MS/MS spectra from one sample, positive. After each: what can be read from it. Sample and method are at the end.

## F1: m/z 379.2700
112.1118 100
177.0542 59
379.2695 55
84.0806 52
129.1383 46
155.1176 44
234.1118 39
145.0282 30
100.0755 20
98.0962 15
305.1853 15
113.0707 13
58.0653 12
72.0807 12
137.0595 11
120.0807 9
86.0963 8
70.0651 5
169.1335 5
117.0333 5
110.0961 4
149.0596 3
C20H35N4O3+; most likely C20H34N4O3 as [M+H]+. No structure assigned. Confidence 0.98. Collision energy 27.5.
Assigned peaks: 58.0653 C3H8N+ | 70.0651 C4H8N+ | 72.0807 C4H10N+ | 84.0806 C5H10N+ | 86.0963 C5H12N+ | 98.0962 C6H12N+ | 100.0755 C5H10NO+ | 110.0961 C7H12N+ | 112.1118 C7H14N+ | 113.0707 C5H9N2O+ | 117.0333 C8H5O+ | 120.0807 C8H10N+ | 129.1383 C7H17N2+ | 137.0595 C8H9O2+ | 145.0282 C9H5O2+ | 155.1176 C8H15N2O+ | 169.1335 C9H17N2O+ | 177.0542 C10H9O3+ | 234.1118 C13H16NO3+ (C7H19N3 lost) | 305.1853 C17H25N2O3+ (C3H10N2 lost) | 379.2695 C20H35N4O3+ precursor

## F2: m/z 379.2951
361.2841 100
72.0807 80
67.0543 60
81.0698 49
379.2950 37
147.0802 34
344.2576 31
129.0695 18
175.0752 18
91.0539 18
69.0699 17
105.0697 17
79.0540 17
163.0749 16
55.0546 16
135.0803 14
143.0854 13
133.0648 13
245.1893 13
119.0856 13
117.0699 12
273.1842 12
C22H39N2O3+; most likely C22H38N2O3 as [M+H]+. No structure assigned. Confidence 0.73. Collision energy 27.5.
Assigned peaks: 55.0546 C4H7+ | 67.0543 C5H7+ | 69.0699 C5H9+ | 72.0807 C4H10N+ | 79.0540 C6H7+ | 81.0698 C6H9+ | 91.0539 C7H7+ | 105.0697 C8H9+ | 117.0699 C9H9+ | 119.0856 C9H11+ | 129.0695 C10H9+ | 133.0648 C9H9O+ | 135.0803 C9H11O+ | 143.0854 C11H11+ | 147.0802 C10H11O+ | 163.0749 C10H11O2+ | 175.0752 C11H11O2+ | 245.1893 C17H25O+ (C5H14N2O2 lost) | 344.2576 C22H34NO2+ (H2O + NH3 lost) | 361.2841 C22H37N2O2+ (H2O lost) | 379.2950 C22H39N2O3+ precursor

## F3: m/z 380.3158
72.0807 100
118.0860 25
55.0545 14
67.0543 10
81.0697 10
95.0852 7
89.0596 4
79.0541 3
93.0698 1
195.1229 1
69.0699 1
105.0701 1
C23H42NO3+; most likely C23H41NO3 as [M+H]+. No structure assigned. Confidence 0.95. Collision energy 27.5.
Assigned peaks: 55.0545 C4H7+ | 67.0543 C5H7+ | 72.0807 C4H10N+ | 81.0697 C6H9+ | 95.0852 C7H11+ | 118.0860 C5H12NO2+

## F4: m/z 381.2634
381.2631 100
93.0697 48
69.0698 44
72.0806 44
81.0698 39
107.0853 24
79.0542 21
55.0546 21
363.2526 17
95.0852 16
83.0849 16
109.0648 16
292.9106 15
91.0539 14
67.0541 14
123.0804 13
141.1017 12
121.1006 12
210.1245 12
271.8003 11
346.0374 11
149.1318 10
The ion is C22H37O5+. Confidence 0.98. Collision energy 27.5.
Assigned peaks: 55.0546 C4H7+ | 67.0541 C5H7+ | 69.0698 C5H9+ | 79.0542 C6H7+ | 81.0698 C6H9+ | 83.0849 C6H11+ | 91.0539 C7H7+ | 93.0697 C7H9+ | 95.0852 C7H11+ | 107.0853 C8H11+ | 109.0648 C7H9O+ | 121.1006 C9H13+ | 123.0804 C8H11O+ | 149.1318 C11H17+ | 210.1245 C12H18O3+• | 363.2526 C22H35O4+ (H2O lost) | 381.2631 C22H37O5+ precursor
Candidates, with the chance of each: Limaprost, CCCCC(C)CC(O)C=CC1C(O)CC(=O)C1CCCCC=CC(=O)O as [M+H]+ (0.36) | C=CCC1OC(=O)C(C)C(O)C(C)C(O)C(C)CC(C)C(=O)C(C)C(O)C1C as [M+H-H2O]+ (0.04) | CCCCCC(O)C=CC1OC(C(O)CC=CCCCCCC(=O)O)CC1O as [M+H-H2O]+ (0.03) | not listed (0.57)

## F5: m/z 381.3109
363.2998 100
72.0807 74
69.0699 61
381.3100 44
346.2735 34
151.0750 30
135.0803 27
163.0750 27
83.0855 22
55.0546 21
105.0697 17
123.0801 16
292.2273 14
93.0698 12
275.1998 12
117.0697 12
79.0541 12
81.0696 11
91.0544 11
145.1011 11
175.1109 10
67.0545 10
Ion formula probably C22H41N2O3+. Confidence 0.56. Collision energy 27.5.
Assigned peaks: 55.0546 C4H7+ | 67.0545 C5H7+ | 69.0699 C5H9+ | 72.0807 C4H10N+ | 79.0541 C6H7+ | 81.0696 C6H9+ | 83.0855 C6H11+ | 91.0544 C7H7+ | 93.0698 C7H9+ | 105.0697 C8H9+ | 117.0697 C9H9+ | 123.0801 C8H11O+ | 135.0803 C9H11O+ | 145.1011 C11H13+ | 151.0750 C9H11O2+ | 163.0750 C10H11O2+ | 175.1109 C12H15O+ | 292.2273 C18H30NO2+ (C4H11NO lost) | 346.2735 C22H36NO2+ (H2O + NH3 lost) | 363.2998 C22H39N2O2+ (H2O lost) | 381.3100 C22H41N2O3+ precursor

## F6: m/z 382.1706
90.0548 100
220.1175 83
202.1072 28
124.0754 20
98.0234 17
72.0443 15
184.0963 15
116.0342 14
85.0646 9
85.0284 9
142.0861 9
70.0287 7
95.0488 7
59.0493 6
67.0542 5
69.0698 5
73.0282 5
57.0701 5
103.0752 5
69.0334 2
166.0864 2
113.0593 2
The ion is C15H28NO10+. Confidence 1.00. Collision energy 27.5.
Assigned peaks: 57.0701 C4H9+ | 59.0493 C3H7O+ | 67.0542 C5H7+ | 69.0698 C5H9+ | 70.0287 C3H4NO+ | 72.0443 C3H6NO+ | 73.0282 C3H5O2+ | 85.0284 C4H5O2+ | 85.0646 C5H9O+ | 90.0548 C3H8NO2+ | 95.0488 C6H7O+ | 98.0234 C4H4NO2+ | 103.0752 C5H11O2+ | 116.0342 C4H6NO3+ | 124.0754 C7H10NO+ | 142.0861 C7H12NO2+ | 184.0963 C9H14NO3+ (C6H14O7 lost) | 202.1072 C9H16NO4+ (C6H12O6 lost) | 220.1175 C9H18NO5+ (C6H10O5 lost)

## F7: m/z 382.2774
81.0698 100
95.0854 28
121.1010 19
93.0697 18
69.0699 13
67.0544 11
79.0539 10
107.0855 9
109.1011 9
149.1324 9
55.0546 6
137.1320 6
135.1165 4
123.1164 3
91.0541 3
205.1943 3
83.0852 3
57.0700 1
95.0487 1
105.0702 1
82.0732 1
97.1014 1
Ion formula probably C22H40NO2S+. Confidence 0.83. Collision energy 27.5.
Assigned peaks: 55.0546 C4H7+ | 67.0544 C5H7+ | 69.0699 C5H9+ | 79.0539 C6H7+ | 81.0698 C6H9+ | 93.0697 C7H9+ | 95.0854 C7H11+ | 107.0855 C8H11+ | 109.1011 C8H13+ | 121.1010 C9H13+ | 137.1320 C10H17+ | 149.1324 C11H17+

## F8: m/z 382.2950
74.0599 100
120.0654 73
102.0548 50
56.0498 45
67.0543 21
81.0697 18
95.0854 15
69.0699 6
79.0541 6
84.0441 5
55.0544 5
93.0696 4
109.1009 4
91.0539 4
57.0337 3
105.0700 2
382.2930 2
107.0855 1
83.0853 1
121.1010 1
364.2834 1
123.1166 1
The ion is C22H40NO4+. Confidence 1.00. Collision energy 27.5.
Assigned peaks: 55.0544 C4H7+ | 56.0498 C3H6N+ | 67.0543 C5H7+ | 69.0699 C5H9+ | 74.0599 C3H8NO+ | 79.0541 C6H7+ | 81.0697 C6H9+ | 84.0441 C4H6NO+ | 93.0696 C7H9+ | 95.0854 C7H11+ | 102.0548 C4H8NO2+ | 109.1009 C8H13+ | 120.0654 C4H10NO3+ | 382.2930 C22H40NO4+ precursor

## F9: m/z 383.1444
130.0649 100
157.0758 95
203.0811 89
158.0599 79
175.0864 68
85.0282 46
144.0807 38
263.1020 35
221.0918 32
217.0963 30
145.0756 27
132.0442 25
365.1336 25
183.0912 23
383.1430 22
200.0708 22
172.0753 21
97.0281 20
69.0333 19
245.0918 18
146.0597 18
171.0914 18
C17H23N2O8+; most likely C17H22N2O8 as [M+H]+. No structure assigned. Confidence 0.93. Collision energy 27.5.
Assigned peaks: 69.0333 C4H5O+ | 85.0282 C4H5O2+ | 97.0281 C5H5O2+ | 130.0649 C9H8N+ | 132.0442 C8H6NO+ | 144.0807 C10H10N+ | 145.0756 C9H9N2+ | 146.0597 C9H8NO+ | 157.0758 C10H9N2+ | 158.0599 C10H8NO+ | 171.0914 C11H11N2+ | 172.0753 C11H10NO+ | 175.0864 C10H11N2O+ | 183.0912 C12H11N2+ | 200.0708 C12H10NO2+ (C5H13NO6 lost) | 203.0811 C11H11N2O2+ (C6H12O6 lost) | 217.0963 C12H13N2O2+ (C5H10O6 lost) | 221.0918 C11H13N2O3+ (C6H10O5 lost) | 245.0918 C13H13N2O3+ (C4H10O5 lost) | 263.1020 C13H15N2O4+ (C4H8O4 lost) | 365.1336 C17H21N2O7+ (H2O lost) | 383.1430 C17H23N2O8+ precursor

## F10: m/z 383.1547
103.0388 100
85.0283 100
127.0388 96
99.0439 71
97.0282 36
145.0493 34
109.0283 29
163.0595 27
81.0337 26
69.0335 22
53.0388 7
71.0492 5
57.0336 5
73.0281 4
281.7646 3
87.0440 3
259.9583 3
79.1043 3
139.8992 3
C15H27O11+; most likely C15H26O11 as [M+H]+. No structure assigned. Confidence 0.93. Collision energy 27.5.
Assigned peaks: 53.0388 C4H5+ | 57.0336 C3H5O+ | 69.0335 C4H5O+ | 71.0492 C4H7O+ | 73.0281 C3H5O2+ | 81.0337 C5H5O+ | 85.0283 C4H5O2+ | 97.0282 C5H5O2+ | 99.0439 C5H7O2+ | 103.0388 C4H7O3+ | 109.0283 C6H5O2+ | 127.0388 C6H7O3+ | 145.0493 C6H9O4+ | 163.0595 C6H11O5+

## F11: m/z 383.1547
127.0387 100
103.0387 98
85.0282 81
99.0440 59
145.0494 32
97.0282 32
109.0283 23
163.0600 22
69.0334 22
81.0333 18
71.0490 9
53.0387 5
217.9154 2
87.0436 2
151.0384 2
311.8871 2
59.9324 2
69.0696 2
C15H27O11+; most likely C15H26O11 as [M+H]+. No structure assigned. Confidence 0.93. Collision energy 27.5.
Assigned peaks: 53.0387 C4H5+ | 69.0334 C4H5O+ | 71.0490 C4H7O+ | 81.0333 C5H5O+ | 85.0282 C4H5O2+ | 97.0282 C5H5O2+ | 99.0440 C5H7O2+ | 103.0387 C4H7O3+ | 109.0283 C6H5O2+ | 127.0387 C6H7O3+ | 145.0494 C6H9O4+ | 163.0600 C6H11O5+

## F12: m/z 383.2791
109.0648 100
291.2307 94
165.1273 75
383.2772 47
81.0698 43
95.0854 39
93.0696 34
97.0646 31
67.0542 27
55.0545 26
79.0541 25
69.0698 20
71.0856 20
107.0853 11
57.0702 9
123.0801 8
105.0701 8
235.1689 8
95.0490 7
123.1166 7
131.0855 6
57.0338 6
The ion is C22H39O5+. Class: Fatty Acyls. Confidence 1.00. Collision energy 27.5.
Assigned peaks: 55.0545 C4H7+ | 57.0338 C3H5O+ | 57.0702 C4H9+ | 67.0542 C5H7+ | 69.0698 C5H9+ | 71.0856 C5H11+ | 79.0541 C6H7+ | 81.0698 C6H9+ | 93.0696 C7H9+ | 95.0490 C6H7O+ | 95.0854 C7H11+ | 97.0646 C6H9O+ | 105.0701 C8H9+ | 107.0853 C8H11+ | 109.0648 C7H9O+ | 123.0801 C8H11O+ | 123.1166 C9H15+ | 131.0855 C10H11+ | 165.1273 C11H17O+ | 235.1689 C15H23O2+ (C7H16O3 lost) | 291.2307 C19H31O2+ (C3H8O3 lost) | 383.2772 C22H39O5+ precursor

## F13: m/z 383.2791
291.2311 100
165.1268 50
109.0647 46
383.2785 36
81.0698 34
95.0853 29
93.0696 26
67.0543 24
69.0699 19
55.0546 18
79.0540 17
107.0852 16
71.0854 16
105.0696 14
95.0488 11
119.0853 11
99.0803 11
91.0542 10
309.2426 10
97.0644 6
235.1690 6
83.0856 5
C22H39O5+; most likely C22H38O5 as [M+H]+. No structure assigned. Confidence 0.94. Collision energy 27.5.
Assigned peaks: 55.0546 C4H7+ | 67.0543 C5H7+ | 69.0699 C5H9+ | 71.0854 C5H11+ | 79.0540 C6H7+ | 81.0698 C6H9+ | 83.0856 C6H11+ | 91.0542 C7H7+ | 93.0696 C7H9+ | 95.0488 C6H7O+ | 95.0853 C7H11+ | 97.0644 C6H9O+ | 99.0803 C6H11O+ | 105.0696 C8H9+ | 107.0852 C8H11+ | 109.0647 C7H9O+ | 119.0853 C9H11+ | 165.1268 C11H17O+ | 235.1690 C15H23O2+ (C7H16O3 lost) | 291.2311 C19H31O2+ (C3H8O3 lost) | 309.2426 C19H33O3+ (C3H6O2 lost) | 383.2785 C22H39O5+ precursor

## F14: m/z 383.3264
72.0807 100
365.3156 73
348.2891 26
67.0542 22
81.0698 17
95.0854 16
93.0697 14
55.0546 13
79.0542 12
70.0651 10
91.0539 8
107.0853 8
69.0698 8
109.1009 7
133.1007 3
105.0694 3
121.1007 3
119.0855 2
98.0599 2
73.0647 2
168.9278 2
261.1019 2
C22H43N2O3+; most likely C22H42N2O3 as [M+H]+. No structure assigned. Confidence 0.99. Collision energy 27.5.
Assigned peaks: 55.0546 C4H7+ | 67.0542 C5H7+ | 69.0698 C5H9+ | 70.0651 C4H8N+ | 72.0807 C4H10N+ | 79.0542 C6H7+ | 81.0698 C6H9+ | 91.0539 C7H7+ | 93.0697 C7H9+ | 95.0854 C7H11+ | 107.0853 C8H11+ | 109.1009 C8H13+ | 348.2891 C22H38NO2+ (H2O + NH3 lost) | 365.3156 C22H41N2O2+ (H2O lost)

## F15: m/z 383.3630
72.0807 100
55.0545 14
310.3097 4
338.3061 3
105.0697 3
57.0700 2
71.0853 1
C23H47N2O2+; most likely C23H46N2O2 as [M+H]+. No structure assigned. Confidence 0.92. Collision energy 27.5.
Assigned peaks: 55.0545 C4H7+ | 72.0807 C4H10N+
Candidates for C23H46N2O2 [M+H]+, with the chance of each: N-[(2S)-1-amino-3-methyl-1-oxobutan-2-yl]octadecanamide, CCCCCCCCCCCCCCCCCC(=O)NC(C(N)=O)C(C)C (0.17) | N-[(2S)-2-amino-3-methylbutanoyl]octadecanamide, CCCCCCCCCCCCCCCCCC(=O)NC(=O)C(N)C(C)C (0.08) | not listed (0.75)

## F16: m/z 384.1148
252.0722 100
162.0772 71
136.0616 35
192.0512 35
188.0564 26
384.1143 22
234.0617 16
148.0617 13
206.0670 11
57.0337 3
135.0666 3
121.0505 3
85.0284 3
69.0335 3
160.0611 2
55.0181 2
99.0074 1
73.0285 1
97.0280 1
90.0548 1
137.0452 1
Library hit: S-N6-succinyladenosine; C14H17N5O8; [M+H]+; O=C(O)CC(Nc1ncnc2c1ncn2C1OC(CO)C(O)C1O)C(=O)O. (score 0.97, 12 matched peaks). Collision energy 27.5.
Assigned peaks: 73.0285 C3H5O2+ | 85.0284 C4H5O2+ | 121.0505 C5H5N4+ | 135.0666 C6H7N4+ | 136.0616 C5H6N5+ protonated adenine | 148.0617 C6H6N5+ | 162.0772 C7H8N5+ | 188.0564 C8H6N5O+ (C6H12O7 lost) | 192.0512 C7H6N5O2+ (C7H12O6 lost) | 206.0670 C8H8N5O2+ (C6H10O6 lost) | 234.0617 C9H8N5O3+ (C5H10O5 lost) | 252.0722 C9H10N5O4+ (piece *n1cnc2c(NC(CC(=O)O)C(=O)O)ncnc21) | 384.1143 C14H18N5O8+ precursor

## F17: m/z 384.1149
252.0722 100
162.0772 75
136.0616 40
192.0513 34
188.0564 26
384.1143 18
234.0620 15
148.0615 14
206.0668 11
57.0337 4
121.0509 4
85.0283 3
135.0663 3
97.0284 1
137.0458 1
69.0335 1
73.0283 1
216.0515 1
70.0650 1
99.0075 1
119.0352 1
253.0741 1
[M+H]+ of S-N6-succinyladenosine (C14H17N5O8); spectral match. c1nc(NC(CC(=O)O)C(=O)O)c2ncn(C3OC(CO)C(O)C3O)c2n1. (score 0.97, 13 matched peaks). Collision energy 27.5.
Assigned peaks: 73.0283 C3H5O2+ | 85.0283 C4H5O2+ | 119.0352 C5H3N4+ | 121.0509 C5H5N4+ | 135.0663 C6H7N4+ | 136.0616 C5H6N5+ protonated adenine | 148.0615 C6H6N5+ | 162.0772 C7H8N5+ | 188.0564 C8H6N5O+ (C6H12O7 lost) | 192.0513 C7H6N5O2+ (C7H12O6 lost) | 206.0668 C8H8N5O2+ (C6H10O6 lost) | 234.0620 C9H8N5O3+ (C5H10O5 lost) | 252.0722 C9H10N5O4+ (piece *n1cnc2c(NC(CC(=O)O)C(=O)O)ncnc21) | 384.1143 C14H18N5O8+ precursor

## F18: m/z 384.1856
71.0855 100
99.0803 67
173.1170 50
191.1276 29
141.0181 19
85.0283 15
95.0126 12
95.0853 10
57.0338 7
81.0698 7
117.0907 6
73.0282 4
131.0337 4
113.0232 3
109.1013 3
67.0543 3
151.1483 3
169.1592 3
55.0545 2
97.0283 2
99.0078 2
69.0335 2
C15H30NO10+; most likely C15H26O10 as [M+NH4]+. No structure assigned. Class: Fatty Acyls. Confidence 0.98. Collision energy 27.5.
Assigned peaks: 57.0338 C3H5O+ | 71.0855 C5H11+ | 73.0282 C3H5O2+ | 81.0698 C6H9+ | 85.0283 C4H5O2+ | 95.0126 C5H3O2+ | 95.0853 C7H11+ | 99.0803 C6H11O+ | 117.0907 C6H13O2+ | 141.0181 C6H5O4+ | 173.1170 C9H17O3+ | 191.1276 C9H19O4+ (C6H11NO6 lost)

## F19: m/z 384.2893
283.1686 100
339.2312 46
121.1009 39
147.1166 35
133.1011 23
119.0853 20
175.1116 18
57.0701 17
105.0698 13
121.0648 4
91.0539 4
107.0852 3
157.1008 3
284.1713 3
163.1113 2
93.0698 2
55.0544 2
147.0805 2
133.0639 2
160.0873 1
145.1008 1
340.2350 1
The ion is C25H38NO2+. Confidence 0.94. Collision energy 27.5.
Assigned peaks: 57.0701 C4H9+ | 105.0698 C8H9+ | 119.0853 C9H11+ | 121.0648 C8H9O+ | 121.1009 C9H13+ | 133.1011 C10H13+ | 147.1166 C11H15+ | 175.1116 C12H15O+ | 283.1686 C19H23O2+ (C6H15N lost) | 339.2312 C23H31O2+ (C2H7N lost)

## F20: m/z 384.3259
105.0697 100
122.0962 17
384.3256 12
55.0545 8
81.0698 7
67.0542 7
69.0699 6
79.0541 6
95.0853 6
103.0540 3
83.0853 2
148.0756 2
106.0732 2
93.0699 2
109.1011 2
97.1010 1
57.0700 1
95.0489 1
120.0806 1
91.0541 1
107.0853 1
C26H42NO+; most likely C26H41NO as [M+H]+. No structure assigned. Confidence 0.72. Collision energy 27.5.
Assigned peaks: 55.0545 C4H7+ | 67.0542 C5H7+ | 69.0699 C5H9+ | 79.0541 C6H7+ | 81.0698 C6H9+ | 95.0853 C7H11+ | 105.0697 C8H9+ | 122.0962 C8H12N+ | 384.3256 C26H42NO+ precursor

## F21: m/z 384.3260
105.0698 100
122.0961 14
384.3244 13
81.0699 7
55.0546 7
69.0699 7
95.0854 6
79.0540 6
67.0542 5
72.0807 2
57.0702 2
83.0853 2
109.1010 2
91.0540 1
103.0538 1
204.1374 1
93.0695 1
C26H42NO+; most likely C26H41NO as [M+H]+. No structure assigned. Class: Fatty Acyls. Confidence 0.72. Collision energy 27.5.
Assigned peaks: 55.0546 C4H7+ | 67.0542 C5H7+ | 69.0699 C5H9+ | 79.0540 C6H7+ | 81.0699 C6H9+ | 95.0854 C7H11+ | 105.0698 C8H9+ | 122.0961 C8H12N+ | 384.3244 C26H42NO+ precursor

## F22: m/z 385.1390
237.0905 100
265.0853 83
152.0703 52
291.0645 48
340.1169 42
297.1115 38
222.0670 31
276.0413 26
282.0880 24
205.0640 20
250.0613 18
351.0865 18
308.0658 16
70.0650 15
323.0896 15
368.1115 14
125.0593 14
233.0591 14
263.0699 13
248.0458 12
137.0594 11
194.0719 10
Formula C20H20N2O6 ([M+H]+), rings plus double bonds: 12. No structure assigned. Collision energy 27.5.
Assigned peaks: 70.0650 C4H8N+ | 125.0593 C7H9O2+ | 137.0594 C8H9O2+ | 152.0703 C8H10NO2+ | 205.0640 C15H9O+ (C5H12N2O5 lost) | 222.0670 C15H10O2+• | 233.0591 C16H9O2+ (C4H12N2O4 lost) | 237.0905 C16H13O2+ (C4H8N2O4 lost) | 250.0613 C16H10O3+• | 263.0699 C17H11O3+ (C3H10N2O3 lost) | 265.0853 C17H13O3+ (C3H8N2O3 lost) | 282.0880 C17H14O4+• | 291.0645 C18H11O4+ (C2H10N2O2 lost) | 297.1115 C18H17O4+ (C2H4N2O2 lost) | 340.1169 C19H18NO5+ (CH3NO lost) | 368.1115 C20H18NO6+ (NH3 lost)

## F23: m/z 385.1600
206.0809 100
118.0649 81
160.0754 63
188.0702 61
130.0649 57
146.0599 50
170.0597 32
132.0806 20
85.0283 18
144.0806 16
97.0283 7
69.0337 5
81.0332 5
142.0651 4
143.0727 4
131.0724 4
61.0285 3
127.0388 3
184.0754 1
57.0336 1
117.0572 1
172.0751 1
C17H25N2O8+; most likely C17H21NO8 as [M+NH4]+. No structure assigned. Confidence 0.96. Collision energy 27.5.
Assigned peaks: 69.0337 C4H5O+ | 81.0332 C5H5O+ | 85.0283 C4H5O2+ | 97.0283 C5H5O2+ | 118.0649 C8H8N+ | 130.0649 C9H8N+ | 132.0806 C9H10N+ | 142.0651 C10H8N+ | 144.0806 C10H10N+ | 146.0599 C9H8NO+ | 160.0754 C10H10NO+ | 170.0597 C11H8NO+ | 188.0702 C11H10NO2+ (C6H15NO6 lost) | 206.0809 C11H12NO3+ (C6H13NO5 lost)
Candidates for C17H21NO8 [M+NH4]+, with the chance of each: O=C(O)C(Cc1c[nH]c2ccccc12)OC1OC(CO)C(O)C(O)C1O (in silico) (0.12) | not listed (0.88)

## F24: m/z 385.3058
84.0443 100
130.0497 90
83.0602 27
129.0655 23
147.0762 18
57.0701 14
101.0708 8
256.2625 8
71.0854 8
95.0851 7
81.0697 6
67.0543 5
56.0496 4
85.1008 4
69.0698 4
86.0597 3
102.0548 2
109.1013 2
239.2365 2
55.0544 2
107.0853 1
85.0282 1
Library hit: Gln-C16:0; C21H40N2O4; [M+H]+; CCCCCCCCCCCCCCCC(=O)NC(CCC(N)=O)C(=O)O. The spectrum does not place double bonds or branches. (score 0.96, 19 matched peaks). Collision energy 27.5.
Assigned peaks: 55.0544 C4H7+ | 56.0496 C3H6N+ | 57.0701 C4H9+ | 67.0543 C5H7+ | 69.0698 C5H9+ | 71.0854 C5H11+ | 81.0697 C6H9+ | 83.0602 C4H7N2+ | 84.0443 C4H6NO+ | 85.1008 C6H13+ | 95.0851 C7H11+ | 101.0708 C4H9N2O+ | 102.0548 C4H8NO2+ | 109.1013 C8H13+ | 129.0655 C5H9N2O2+ | 130.0497 C5H8NO3+ | 147.0762 C5H11N2O3+ | 256.2625 C16H34NO+ (C5H7NO3 lost)

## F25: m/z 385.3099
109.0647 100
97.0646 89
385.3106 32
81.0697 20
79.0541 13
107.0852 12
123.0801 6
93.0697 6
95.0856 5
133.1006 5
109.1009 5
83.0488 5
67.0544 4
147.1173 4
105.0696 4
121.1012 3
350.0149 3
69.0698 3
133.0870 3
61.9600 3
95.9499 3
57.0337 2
C26H41O2+; most likely C26H40O2 as [M+H]+. No structure assigned. Confidence 0.92. Collision energy 27.5.
Assigned peaks: 79.0541 C6H7+ | 81.0697 C6H9+ | 83.0488 C5H7O+ | 93.0697 C7H9+ | 95.0856 C7H11+ | 97.0646 C6H9O+ | 107.0852 C8H11+ | 109.0647 C7H9O+ | 109.1009 C8H13+ | 123.0801 C8H11O+ | 133.1006 C10H13+ | 385.3106 C26H41O2+ precursor
Candidates for C26H40O2 [M+H]+, with the chance of each: CC(C=CC(C)(C)O)C1CCC2C3CCC4=CC(=O)CCC4(C)C3CCC12C (0.10) | not listed (0.90)

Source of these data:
Study organism: Triticum aestivum
MS platform: Q Exactive
Dataset: Reference metabolome of Triticum aestivum, several tissues, redundant spectra removed
